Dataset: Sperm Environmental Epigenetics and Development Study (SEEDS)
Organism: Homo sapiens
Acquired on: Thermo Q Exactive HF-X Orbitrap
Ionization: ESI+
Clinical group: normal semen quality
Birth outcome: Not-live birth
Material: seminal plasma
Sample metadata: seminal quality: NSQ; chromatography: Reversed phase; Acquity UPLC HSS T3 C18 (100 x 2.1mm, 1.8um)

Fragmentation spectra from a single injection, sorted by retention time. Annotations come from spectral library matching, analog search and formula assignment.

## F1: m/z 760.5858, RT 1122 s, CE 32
> 60.0810 = 2
> 86.0964 = 9 "C5H12N+"
> 125.0000 = 7 "C2H6O4P+"
> 184.0734 = 100 "C5H15NO4P+"
> 760.5835 = 2 "C42H83NO8P+ precursor"
ID: C42H83NO8P+; most likely C42H82NO8P as [M+H]+. No structure assigned. Likely class: Glycerophospholipids.

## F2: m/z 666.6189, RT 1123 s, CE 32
> 69.0697 = 8 "C5H9+"
> 81.0690 = 9 "C6H9+"
> 95.0855 = 18 "C7H11+"
> 109.1004 = 14 "C8H13+"
> 111.1159 = 9 "C8H15+"
> 135.1167 = 18 "C10H15+"
> 147.1167 = 24 "C11H15+"
> 149.1329 = 9 "C11H17+"
> 161.1326 = 23 "C12H17+"
> 166.9423 = 7
> 203.1800 = 9 "C15H23+"
> 259.2432 = 9 "C19H31+"
> 270.2778 = 12
> 302.7807 = 9
> 335.9557 = 8
> 369.3523 = 100 "C27H45+"
> 381.7066 = 7
> 489.0942 = 7
ID: [M+NH4]+ of CE 18:2, C45H76O2 (rule-based lipid annotation).

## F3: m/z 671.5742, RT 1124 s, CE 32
> 81.0700 = 2 "C6H9+"
> 93.0697 = 1
> 95.0855 = 2
> 97.1012 = 1
> 105.0696 = 1
> 107.0854 = 1
> 109.1011 = 3
> 121.1013 = 1 "C9H13+"
> 123.1169 = 1
> 133.1010 = 1
> 135.1167 = 3
> 147.1171 = 4
> 149.1322 = 2
> 161.1324 = 3 "C12H17+"
> 175.1482 = 2
> 303.2292 = 46 "C18H32NaO2+"
> 369.3489 = 5
> 671.5739 = 100 "C45H76NaO2+ precursor"
ID: C45H76O2, [M+Na]+: CE 18:2 or an isomer (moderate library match). Class: cholesteryl ester.
